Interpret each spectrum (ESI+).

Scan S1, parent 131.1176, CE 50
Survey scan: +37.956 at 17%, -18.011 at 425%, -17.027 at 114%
main peaks, over 10%: m/z 86.060 [C4H8NO+ loss of C2H7N] 86.096 [C5H12N+ loss of CH3NO] 131.118 [C6H15N2O+ (precursor)]
C6H15N2O+; most likely C6H14N2O as [M+H]+. No structure assigned. RT = 7.2 min

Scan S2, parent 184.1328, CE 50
main peaks, over 10%: m/z 70.065 [C4H8N+] 72.081 [C4H10N+] 86.096 [C5H12N+ loss of C5H6O2] 113.108 184.133 [C10H18NO2+ (precursor)]
The ion is C10H18NO2+. RT = 7.2 min

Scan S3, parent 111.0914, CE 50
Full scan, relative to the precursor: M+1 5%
main peaks, over 10%: m/z 70.065 [C4H8N+ loss of C2H3N] 111.091 [C6H11N2+ (precursor)]
other peaks, up to 10%: m/z 41.038 42.034 [C2H4N+ loss of C4H7N] 43.054
The ion is C6H11N2+. RT = 7.2 min

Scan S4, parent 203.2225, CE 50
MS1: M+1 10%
main peaks, over 10%: m/z 58.065 [C3H8N+] 84.081 [C5H10N+] 100.075 112.112 129.138 [C7H17N2+ from *CCCCNCCCN]
other peaks, up to 10%: m/z 70.939 72.081 [C4H10N+] 111.062 126.091 203.223 [C10H27N4+ (precursor)]
Level 2: Spermine | C10H26N4 | [M+H]+ | NCCCNCCCCNCCCN. RT = 7.2 min

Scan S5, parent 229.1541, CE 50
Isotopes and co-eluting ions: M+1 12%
main peaks, over 10%: m/z 70.065 [C4H8N+] 142.086 [C7H12NO2+ loss of C4H9NO] 229.154 [C11H21N2O3+ (precursor)]
other peaks, up to 10%: m/z 58.065 [C3H8N+] 59.073 60.081 [C3H10N+] 68.049 96.081 [C6H10N+] 98.060 114.055 [C5H8NO2+] 114.091 124.075 [C7H10NO+] 126.091 170.081 [C8H12NO3+ loss of C3H9N]
The ion is C11H21N2O3+. RT = 7.2 min.
Possible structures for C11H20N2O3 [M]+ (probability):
- Tmap, CC(C(=O)N1CCCC1C(=O)[O-])[N+](C)(C)C: 0.30
- other: 0.70

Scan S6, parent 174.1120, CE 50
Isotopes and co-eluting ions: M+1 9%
main peaks, over 10%: m/z 58.065 [C3H8N+] 114.091 [C6H12NO+ loss of C2H4O2] 174.112 [C8H16NO3+ (precursor)]
other peaks, up to 10%: m/z 44.049 [C2H6N+] 55.054 [C4H7+] 83.073 127.062 133.172 142.086 [C7H12NO2+ loss of CH4O]
The ion is C8H16NO3+. RT = 7.2 min.
Possible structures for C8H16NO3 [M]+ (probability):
- COC(=O)C1CC(O)C[N+]1(C)C (in silico): 0.12
- COC(=O)C1C(O)CC[N+]1(C)C (in silico): 0.07
- other: 0.81

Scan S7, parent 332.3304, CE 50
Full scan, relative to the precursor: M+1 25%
main peaks, over 10%: m/z 58.065 [C3H8N+] 91.054 [C7H7+] 240.268 [C16H34N+ loss of C7H8] 332.331 [C23H42N+ (precursor)]
other peaks, up to 10%: m/z 292.846
Benzyl-dimethyl-tetradecylammonium, CCCCCCCCCCCCCC[N+](C)(C)Cc1ccccc1 or a close isomer (C23H42N, [M]+). RT = 7.2 min.
Possible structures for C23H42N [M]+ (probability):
- Benzyl-dimethyl-tetradecylammonium, CCCCCCCCCCCCCC[N+](C)(C)Cc1ccccc1: 0.97
- other: 0.03

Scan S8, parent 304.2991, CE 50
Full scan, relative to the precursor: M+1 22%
main peaks, over 10%: m/z 58.065 [C3H8N+] 91.054 [C7H7+] 212.237 [C14H30N+ loss of C7H8] 304.300 [C21H38N+ (precursor)]
other peaks, up to 10%: m/z 79.923 192.153
Benzododecinium, CCCCCCCCCCCC[N+](C)(C)Cc1ccccc1 or a close isomer (C21H38N, [M]+). RT = 7.2 min.
Possible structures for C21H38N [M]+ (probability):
- Benzododecinium, CCCCCCCCCCCC[N+](C)(C)Cc1ccccc1: 0.97
- other: 0.03

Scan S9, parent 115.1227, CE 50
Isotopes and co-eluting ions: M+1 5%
main peaks, over 10%: m/z 55.054 [C4H7+ loss of C2H8N2] 70.065 [C4H8N+ loss of C2H7N] 72.081 [C4H10N+ loss of C2H5N]
other peaks, up to 10%: m/z 44.049 [C2H6N+ loss of C4H9N] 87.092 98.096 [C6H12N+ loss of NH3] 115.123 [C6H15N2+ (precursor)]
C6H15N2+; most likely C6H14N2 as [M+H]+. No structure assigned. RT = 7.2 min.
Possible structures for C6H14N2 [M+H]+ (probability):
- 2,4,5-trimethylimidazolidine, CC1NC(C)C(C)N1: 0.05
- 2-methyl-1,3-diazepane, CC1NCCCCN1: 0.04
- N'-ethenylbutane-1,4-diamine, C=CNCCCCN: 0.04
- 2-(aziridin-1-yl)-2-methylpropan-1-amine, CC(C)(CN)N1CC1: 0.03
- other: 0.84

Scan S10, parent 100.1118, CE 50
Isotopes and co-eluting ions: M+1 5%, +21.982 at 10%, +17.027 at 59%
main peaks, over 10%: m/z 55.054 [C4H7+ loss of C2H7N] 72.081 [C4H10N+ loss of C2H4] 83.085 [C6H11+ loss of NH3] 100.112 [C6H14N+ (precursor)]
other peaks, up to 10%: m/z 47.026 66.908 84.884 87.083
C6H14N+; most likely C6H13N as [M+H]+. No structure assigned. RT = 7.2 min.
Possible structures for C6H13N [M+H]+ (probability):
- Cyclohexylamine, NC1CCCCC1: 0.07
- CC1CCCCN1: 0.07
- Hexamethyleneimine, C1CCCNCC1: 0.03
- other: 0.83

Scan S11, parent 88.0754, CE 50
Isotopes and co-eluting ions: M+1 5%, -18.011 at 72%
main peaks, over 10%: m/z 43.018 [C2H3O+ loss of C2H7N] 70.065 [C4H8N+ loss of H2O] 88.076 [C4H10NO+ (precursor)]
other peaks, up to 10%: m/z 71.049 [C4H7O+ loss of NH3]
C4H10NO+; most likely C4H9NO as [M+H]+. No structure assigned. RT = 7.2 min.
Possible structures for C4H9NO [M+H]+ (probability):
- 3-aminobutan-2-one, CC(=O)C(C)N: 0.12
- 4-iminobutan-2-ol, CC(O)CC=N: 0.03
- other: 0.85

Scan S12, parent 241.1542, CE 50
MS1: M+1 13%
main peaks, over 10%: m/z 58.065 [C3H8N+] 84.081 [C5H10N+] 241.154 [C12H21N2O3+ (precursor)]
other peaks, up to 10%: m/z 70.065 [C4H8N+] 81.033 98.096 [C6H12N+] 100.112 128.107 [C7H14NO+] 144.102 [C7H14NO2+ loss of C5H7NO] 168.101 196.097 [C10H14NO3+ loss of C2H7N] 213.159
The ion is C12H21N2O3+. Likely class: Carboxylic acids and derivatives. RT = 7.3 min.
Possible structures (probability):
- N,N-dimethyl-prolyl-proline, C[N+]1(C)CCCC1C(=O)N1CCCC1C(=O)O as [M]+: 0.30
- CN(C)CCC=CC(=O)N1CCCC1C(=O)O as [M+H]+ (in silico): 0.03
- other: 0.67

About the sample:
Source: Homo sapiens (uninfected)
Mass spectrometer: Thermo Orbitrap Exploris 240
Run details: material: red blood cells; health: uninfected; dose: 41 µM; time: 8 h; chromatography: HILIC; Atlantis Premier BEH Z-HILIC (100 x 2.1mm, 1.7um)
Study: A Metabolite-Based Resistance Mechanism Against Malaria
